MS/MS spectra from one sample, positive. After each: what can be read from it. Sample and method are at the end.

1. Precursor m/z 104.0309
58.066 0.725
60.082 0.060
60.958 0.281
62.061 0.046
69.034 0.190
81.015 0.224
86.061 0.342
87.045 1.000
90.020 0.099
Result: No annotation. Observed at 14.6 min.

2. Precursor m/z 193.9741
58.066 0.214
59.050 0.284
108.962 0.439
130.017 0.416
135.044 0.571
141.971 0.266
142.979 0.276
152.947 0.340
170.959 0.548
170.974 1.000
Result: Not annotated. Observed at 14.6 min.

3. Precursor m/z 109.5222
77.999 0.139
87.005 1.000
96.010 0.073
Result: Unknown. Observed at 14.6 min.

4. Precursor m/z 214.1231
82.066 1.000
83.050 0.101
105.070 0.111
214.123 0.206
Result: Composition C14H16NO+; not identified further. Observed at 14.6 min.
Peak assignments: 82.066: C5H8N+; 83.050: C5H7O+; 105.070: C8H9+; 214.123: C14H16NO+ (precursor)
Possible structures for C14H17NO2 [M+H-H2O]+ (probability): O=C(CCc1ccccc1)N1C=CC(O)CC1: 17%; other: 83%

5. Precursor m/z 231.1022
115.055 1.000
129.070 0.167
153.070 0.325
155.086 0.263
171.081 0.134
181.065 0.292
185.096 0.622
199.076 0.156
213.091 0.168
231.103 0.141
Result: Neutral formula C14H14O3 ([M+H]+); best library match Kawain, SMILES COC1=CC(=O)OC(C=Cc2ccccc2)C1. Belongs to Kavalactones. Observed at 14.7 min.
Peak assignments: 115.055: C9H7+; 129.070: C10H9+; 153.070: C12H9+; 155.086: C12H11+; 171.081: C12H11O+; 181.065: C13H9O+; 185.096: C13H13O+; 199.076: C13H11O2+; 213.091: C14H13O2+; 231.103: C14H15O3+ (precursor)

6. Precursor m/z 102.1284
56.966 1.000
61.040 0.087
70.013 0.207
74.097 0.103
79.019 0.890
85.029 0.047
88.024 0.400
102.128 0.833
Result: No confident match or formula. Observed at 14.7 min.

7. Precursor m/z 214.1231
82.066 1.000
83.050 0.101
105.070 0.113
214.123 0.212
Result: Composition C14H16NO+; not identified further. Observed at 14.7 min.
Peak assignments: 82.066: C5H8N+; 83.050: C5H7O+; 105.070: C8H9+; 214.123: C14H16NO+ (precursor)
Possible structures for C14H17NO2 [M+H-H2O]+ (probability): O=C(CCc1ccccc1)N1C=CC(O)CC1: 17%; other: 83%

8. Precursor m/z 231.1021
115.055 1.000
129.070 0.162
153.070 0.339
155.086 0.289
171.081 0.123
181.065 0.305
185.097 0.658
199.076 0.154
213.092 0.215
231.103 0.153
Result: [M+H]+ of Kawain (C14H14O3); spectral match. COC1=CC(=O)OC(C=Cc2ccccc2)C1 Regioisomers cannot be ruled out by MS2. Belongs to Kavalactones. Observed at 14.8 min.
Peak assignments: 115.055: C9H7+; 129.070: C10H9+; 153.070: C12H9+; 155.086: C12H11+; 171.081: C12H11O+; 181.065: C13H9O+; 185.097: C13H13O+; 199.076: C13H11O2+; 213.092: C14H13O2+; 231.103: C14H15O3+ (precursor)

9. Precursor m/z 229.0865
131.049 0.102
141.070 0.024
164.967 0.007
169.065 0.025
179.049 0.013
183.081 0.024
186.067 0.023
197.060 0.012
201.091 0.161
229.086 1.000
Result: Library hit: Desmethoxyyangonin; C14H12O3; [M+H]+; COc1cc(C=Cc2ccccc2)oc(=O)c1. Class: Phenylpropanoids and polyketides / Kavalactones. Observed at 14.8 min.
Peak assignments: 131.049: C9H7O+; 141.070: C11H9+; 169.065: C12H9O+; 179.049: C13H7O+; 183.081: C13H11O+; 186.067: C12H10O2+•; 197.060: C13H9O2+; 201.091: C13H13O2+; 229.086: C14H13O3+ (precursor)

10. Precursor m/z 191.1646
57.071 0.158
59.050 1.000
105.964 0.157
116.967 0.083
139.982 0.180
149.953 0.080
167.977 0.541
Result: C10H23O3+; most likely C10H22O3 as [M+H]+. No structure assigned. Likely class: Organooxygen compounds. Observed at 14.8 min.
Peak assignments: 57.071: C4H9+; 59.050: C3H7O+
Possible structures for C10H22O3 [M+H]+ (probability): 1-(1-butoxypropan-2-yloxy)propan-2-ol, CCCCOCC(C)OCC(C)O: 21%; 3-(3-butoxypropoxy)propan-1-ol, CCCCOCCCOCCCO (in silico): 5%; 2-(2-butoxypropoxy)propan-1-ol, CCCCOC(C)COC(C)CO: 4%; other: 70%

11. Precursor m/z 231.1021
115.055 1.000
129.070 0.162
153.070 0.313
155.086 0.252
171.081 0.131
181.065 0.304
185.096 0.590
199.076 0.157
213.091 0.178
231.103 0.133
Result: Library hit: Kawain; C14H14O3; [M+H]+; C1(C=Cc2ccccc2)CC(OC)=CC(=O)O1. No standard was run, so an isomer is possible. Class: Phenylpropanoids and polyketides > Kavalactones. Observed at 14.8 min.
Peak assignments: 115.055: C9H7+; 129.070: C10H9+; 153.070: C12H9+; 155.086: C12H11+; 171.081: C12H11O+; 181.065: C13H9O+; 185.096: C13H13O+; 199.076: C13H11O2+; 213.091: C14H13O2+; 231.103: C14H15O3+ (precursor)

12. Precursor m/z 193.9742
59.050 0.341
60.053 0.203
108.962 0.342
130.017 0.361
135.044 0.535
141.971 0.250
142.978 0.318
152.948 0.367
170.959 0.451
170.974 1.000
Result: No confident match or formula. Observed at 14.9 min.

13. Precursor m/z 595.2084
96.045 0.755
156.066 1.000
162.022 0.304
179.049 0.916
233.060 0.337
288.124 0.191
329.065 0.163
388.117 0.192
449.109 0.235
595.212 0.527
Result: C32H33F2N2O5S+ fits the precursor and fragments; [M+H]+ of C32H32F2N2O5S. Structure not assigned. Observed at 14.9 min.
Peak assignments: 162.022: C5H8NO3S+; 449.109: C25H20FNO4S+•; 595.212: C32H33F2N2O5S+ (precursor)

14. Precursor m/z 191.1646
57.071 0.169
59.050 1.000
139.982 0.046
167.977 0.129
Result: C10H23O3+; most likely C10H22O3 as [M+H]+. No structure assigned. Likely class: Organooxygen compounds. Observed at 14.9 min.
Peak assignments: 57.071: C4H9+; 59.050: C3H7O+
Possible structures for C10H22O3 [M+H]+ (probability): 1-(1-butoxypropan-2-yloxy)propan-2-ol, CCCCOCC(C)OCC(C)O: 21%; 3-(3-butoxypropoxy)propan-1-ol, CCCCOCCCOCCCO (in silico): 5%; 2-(2-butoxypropoxy)propan-1-ol, CCCCOC(C)COC(C)CO: 4%; other: 70%

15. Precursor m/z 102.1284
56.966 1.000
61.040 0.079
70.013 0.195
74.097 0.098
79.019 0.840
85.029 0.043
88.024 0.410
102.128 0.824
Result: Unknown. Observed at 14.9 min.

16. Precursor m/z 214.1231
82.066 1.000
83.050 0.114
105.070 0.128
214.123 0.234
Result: Composition C14H16NO+; not identified further. Observed at 14.9 min.
Peak assignments: 82.066: C5H8N+; 83.050: C5H7O+; 105.070: C8H9+; 214.123: C14H16NO+ (precursor)
Possible structures for C14H17NO2 [M+H-H2O]+ (probability): O=C(CCc1ccccc1)N1C=CC(O)CC1: 17%; other: 83%

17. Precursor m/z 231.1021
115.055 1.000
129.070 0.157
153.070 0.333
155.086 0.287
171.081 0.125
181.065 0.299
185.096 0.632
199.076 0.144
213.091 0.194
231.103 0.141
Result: Putatively Kawain (C14H14O3, [M+H]+): COC1=CC(=O)OC(C=Cc2ccccc2)C1. Compound class: Phenylpropanoids and polyketides / Kavalactones. Observed at 14.9 min.
Peak assignments: 115.055: C9H7+; 129.070: C10H9+; 153.070: C12H9+; 155.086: C12H11+; 171.081: C12H11O+; 181.065: C13H9O+; 185.096: C13H13O+; 199.076: C13H11O2+; 213.091: C14H13O2+; 231.103: C14H15O3+ (precursor)

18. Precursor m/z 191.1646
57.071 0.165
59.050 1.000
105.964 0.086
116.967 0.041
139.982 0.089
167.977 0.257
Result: C10H23O3+; most likely C10H22O3 as [M+H]+. No structure assigned. Likely class: Organooxygen compounds. Observed at 15.0 min.
Peak assignments: 57.071: C4H9+; 59.050: C3H7O+
Possible structures for C10H22O3 [M+H]+ (probability): 1-(1-butoxypropan-2-yloxy)propan-2-ol, CCCCOCC(C)OCC(C)O: 21%; 3-(3-butoxypropoxy)propan-1-ol, CCCCOCCCOCCCO (in silico): 5%; 2-(2-butoxypropoxy)propan-1-ol, CCCCOC(C)COC(C)CO: 4%; other: 70%

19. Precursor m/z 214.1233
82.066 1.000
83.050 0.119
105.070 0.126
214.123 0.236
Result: Composition C14H16NO+; not identified further. Observed at 15.0 min.
Peak assignments: 82.066: C5H8N+; 83.050: C5H7O+; 105.070: C8H9+; 214.123: C14H16NO+ (precursor)
Possible structures for C14H17NO2 [M+H-H2O]+ (probability): O=C(CCc1ccccc1)N1C=CC(O)CC1: 17%; other: 83%

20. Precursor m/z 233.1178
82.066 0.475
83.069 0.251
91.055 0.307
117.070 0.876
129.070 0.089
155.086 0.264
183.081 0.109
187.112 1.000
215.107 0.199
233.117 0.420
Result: Neutral formula C14H16O3 ([M+H]+); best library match Dihydrokavain, SMILES COC1=CC(=O)OC(CCc2ccccc2)C1. Class: Phenylpropanoids and polyketides / Kavalactones. Observed at 15.0 min.
Peak assignments: 91.055: C7H7+ benzyl/tropylium; 117.070: C9H9+; 129.070: C10H9+; 155.086: C12H11+; 183.081: C13H11O+; 187.112: C13H15O+; 215.107: C14H15O2+; 233.117: C14H17O3+ (precursor)

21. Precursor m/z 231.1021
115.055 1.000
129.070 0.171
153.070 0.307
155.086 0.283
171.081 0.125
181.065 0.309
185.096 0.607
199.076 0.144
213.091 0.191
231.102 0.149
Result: [M+H]+ of Kawain (C14H14O3); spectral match. COC1=CC(=O)OC(C=Cc2ccccc2)C1 Stereochemistry is not determined. (Phenylpropanoids and polyketides > Kavalactones). Observed at 15.0 min.
Peak assignments: 115.055: C9H7+; 129.070: C10H9+; 153.070: C12H9+; 155.086: C12H11+; 171.081: C12H11O+; 181.065: C13H9O+; 185.096: C13H13O+; 199.076: C13H11O2+; 213.091: C14H13O2+; 231.102: C14H15O3+ (precursor)

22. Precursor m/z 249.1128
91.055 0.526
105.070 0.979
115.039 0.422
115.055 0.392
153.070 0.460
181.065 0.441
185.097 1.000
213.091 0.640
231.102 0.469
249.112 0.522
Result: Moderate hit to 3-hydroxy-4-methoxy-2-(2-phenylethyl)-2,3-dihydropyran-6-one, c1(CCC2OC(=O)C=C(OC)C2O)ccccc1; C14H16O4 as [M+H]+. The formula is firmer than the structure. Belongs to Phenylpropanoids and polyketides / Kavalactones. Observed at 15.1 min.
Peak assignments: 91.055: C7H7+; 105.070: C8H9+; 115.039: C5H7O3+; 115.055: C9H7+; 153.070: C12H9+; 181.065: C13H9O+; 185.097: C13H13O+; 213.091: C14H13O2+; 231.102: C14H15O3+; 249.112: C14H17O4+ (precursor)

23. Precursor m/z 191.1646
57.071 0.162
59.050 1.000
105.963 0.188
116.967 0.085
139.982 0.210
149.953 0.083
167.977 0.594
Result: C10H23O3+; most likely C10H22O3 as [M+H]+. No structure assigned. Likely class: Organooxygen compounds. Observed at 15.1 min.
Peak assignments: 57.071: C4H9+; 59.050: C3H7O+
Possible structures for C10H22O3 [M+H]+ (probability): 1-(1-butoxypropan-2-yloxy)propan-2-ol, CCCCOCC(C)OCC(C)O: 21%; 3-(3-butoxypropoxy)propan-1-ol, CCCCOCCCOCCCO (in silico): 5%; 2-(2-butoxypropoxy)propan-1-ol, CCCCOC(C)COC(C)CO: 4%; other: 70%

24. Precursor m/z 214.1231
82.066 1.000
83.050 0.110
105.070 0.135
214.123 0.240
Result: Composition C14H16NO+; not identified further. Observed at 15.1 min.
Peak assignments: 82.066: C5H8N+; 83.050: C5H7O+; 105.070: C8H9+; 214.123: C14H16NO+ (precursor)
Possible structures for C14H17NO2 [M+H-H2O]+ (probability): O=C(CCc1ccccc1)N1C=CC(O)CC1: 17%; other: 83%

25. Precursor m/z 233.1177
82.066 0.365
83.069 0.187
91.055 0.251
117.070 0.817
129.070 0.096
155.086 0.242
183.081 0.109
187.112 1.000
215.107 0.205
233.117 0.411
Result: Level 2: Dihydrokavain | C14H16O3 | [M+H]+ | COC1=CC(=O)OC(CCc2ccccc2)C1 No standard was run, so an isomer is possible. Class: Kavalactones. Observed at 15.1 min.
Peak assignments: 91.055: C7H7+ benzyl/tropylium; 117.070: C9H9+; 129.070: C10H9+; 155.086: C12H11+; 183.081: C13H11O+; 187.112: C13H15O+; 215.107: C14H15O2+; 233.117: C14H17O3+ (precursor)

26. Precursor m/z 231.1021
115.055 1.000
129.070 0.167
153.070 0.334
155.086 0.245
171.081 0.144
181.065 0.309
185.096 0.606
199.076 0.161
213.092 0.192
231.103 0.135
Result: Level 2: Kawain | C14H14O3 | [M+H]+ | COC1=CC(=O)OC(C=Cc2ccccc2)C1. Belongs to Phenylpropanoids and polyketides > Kavalactones. Possibly an in-source product of scan 22. Observed at 15.1 min.
Peak assignments: 115.055: C9H7+; 129.070: C10H9+; 153.070: C12H9+; 155.086: C12H11+; 171.081: C12H11O+; 181.065: C13H9O+; 185.096: C13H13O+; 199.076: C13H11O2+; 213.092: C14H13O2+; 231.103: C14H15O3+ (precursor)

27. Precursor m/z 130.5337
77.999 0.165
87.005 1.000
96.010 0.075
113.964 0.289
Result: No annotation. Observed at 15.2 min.

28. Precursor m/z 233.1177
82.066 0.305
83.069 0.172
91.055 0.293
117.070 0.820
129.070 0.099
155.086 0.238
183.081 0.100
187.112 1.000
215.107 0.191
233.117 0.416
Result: Dihydrokavain, C14H16O3, [M+H]+, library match (level 2). SMILES COC1=CC(=O)OC(CCc2ccccc2)C1 Stereochemistry is not determined. (Kavalactones). Observed at 15.2 min.
Peak assignments: 91.055: C7H7+ benzyl/tropylium; 117.070: C9H9+; 129.070: C10H9+; 155.086: C12H11+; 183.081: C13H11O+; 187.112: C13H15O+; 215.107: C14H15O2+; 233.117: C14H17O3+ (precursor)

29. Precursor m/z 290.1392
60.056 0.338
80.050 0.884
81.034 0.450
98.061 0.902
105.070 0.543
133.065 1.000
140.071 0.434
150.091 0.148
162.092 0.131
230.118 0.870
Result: Composition C16H20NO4+; not identified further. Observed at 15.2 min.
Peak assignments: 80.050: C5H6N+; 81.034: C5H5O+; 98.061: C5H8NO+; 105.070: C8H9+; 133.065: C9H9O+; 140.071: C7H10NO2+; 150.091: C9H12NO+; 162.092: C10H12NO+; 230.118: C14H16NO2+

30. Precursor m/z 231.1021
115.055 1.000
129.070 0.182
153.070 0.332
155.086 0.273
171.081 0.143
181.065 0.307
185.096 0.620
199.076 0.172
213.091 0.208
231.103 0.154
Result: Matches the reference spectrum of Kawain. Formula C14H14O3, ion [M+H]+, structure COC1=CC(=O)OC(C=Cc2ccccc2)C1. Class: Phenylpropanoids and polyketides > Kavalactones. Observed at 15.2 min.
Peak assignments: 115.055: C9H7+; 129.070: C10H9+; 153.070: C12H9+; 155.086: C12H11+; 171.081: C12H11O+; 181.065: C13H9O+; 185.096: C13H13O+; 199.076: C13H11O2+; 213.091: C14H13O2+; 231.103: C14H15O3+ (precursor)

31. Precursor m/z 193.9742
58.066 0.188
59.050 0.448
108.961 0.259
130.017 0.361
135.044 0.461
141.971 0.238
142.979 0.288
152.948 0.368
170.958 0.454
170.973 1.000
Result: No annotation. Observed at 15.2 min.

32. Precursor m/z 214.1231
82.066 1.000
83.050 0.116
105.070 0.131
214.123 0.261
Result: Composition C14H16NO+; not identified further. Observed at 15.3 min.
Peak assignments: 82.066: C5H8N+; 83.050: C5H7O+; 105.070: C8H9+; 214.123: C14H16NO+ (precursor)
Possible structures for C14H17NO2 [M+H-H2O]+ (probability): O=C(CCc1ccccc1)N1C=CC(O)CC1: 17%; other: 83%

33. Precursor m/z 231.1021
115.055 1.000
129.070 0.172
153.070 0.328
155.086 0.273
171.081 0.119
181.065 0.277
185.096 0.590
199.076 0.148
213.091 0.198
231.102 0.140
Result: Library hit: Kawain; C14H14O3; [M+H]+; COC1=CC(=O)OC(C=Cc2ccccc2)C1. Regioisomers cannot be ruled out by MS2. (Phenylpropanoids and polyketides / Kavalactones). Observed at 15.3 min.
Peak assignments: 115.055: C9H7+; 129.070: C10H9+; 153.070: C12H9+; 155.086: C12H11+; 171.081: C12H11O+; 181.065: C13H9O+; 185.096: C13H13O+; 199.076: C13H11O2+; 213.091: C14H13O2+; 231.102: C14H15O3+ (precursor)

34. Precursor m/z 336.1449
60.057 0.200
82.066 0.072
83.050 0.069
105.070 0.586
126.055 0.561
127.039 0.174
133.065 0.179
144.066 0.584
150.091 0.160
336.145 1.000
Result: Composition C17H22NO6+; not identified further. Observed at 15.4 min.
Peak assignments: 82.066: C5H8N+; 83.050: C5H7O+; 105.070: C8H9+; 126.055: C6H8NO2+; 127.039: C6H7O3+; 133.065: C9H9O+; 144.066: C6H10NO3+; 150.091: C9H12NO+; 336.145: C17H22NO6+ (precursor)

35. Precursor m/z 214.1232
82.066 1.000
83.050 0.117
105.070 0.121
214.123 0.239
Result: Composition C14H16NO+; not identified further. Observed at 15.4 min.
Peak assignments: 82.066: C5H8N+; 83.050: C5H7O+; 105.070: C8H9+; 214.123: C14H16NO+ (precursor)
Possible structures for C14H17NO2 [M+H-H2O]+ (probability): O=C(CCc1ccccc1)N1C=CC(O)CC1: 17%; other: 83%

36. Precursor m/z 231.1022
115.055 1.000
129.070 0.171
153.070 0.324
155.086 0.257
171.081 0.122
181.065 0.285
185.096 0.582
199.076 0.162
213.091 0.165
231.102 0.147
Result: Level 2: Kawain | C14H14O3 | [M+H]+ | COC1=CC(=O)OC(C=Cc2ccccc2)C1. Class: Kavalactones. Observed at 15.4 min.
Peak assignments: 115.055: C9H7+; 129.070: C10H9+; 153.070: C12H9+; 155.086: C12H11+; 171.081: C12H11O+; 181.065: C13H9O+; 185.096: C13H13O+; 199.076: C13H11O2+; 213.091: C14H13O2+; 231.102: C14H15O3+ (precursor)

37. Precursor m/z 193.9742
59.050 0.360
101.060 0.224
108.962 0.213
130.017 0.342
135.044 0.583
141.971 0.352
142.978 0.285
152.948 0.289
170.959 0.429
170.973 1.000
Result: Unknown. Observed at 15.4 min.

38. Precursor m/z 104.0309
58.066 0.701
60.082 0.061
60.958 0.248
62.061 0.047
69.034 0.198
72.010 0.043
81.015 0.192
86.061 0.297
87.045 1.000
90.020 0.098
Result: Unknown. Observed at 15.5 min.

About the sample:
Source: Piper methysticum
Instrument: Q Exactive
Strain: Honokane
Material: leaf
Project: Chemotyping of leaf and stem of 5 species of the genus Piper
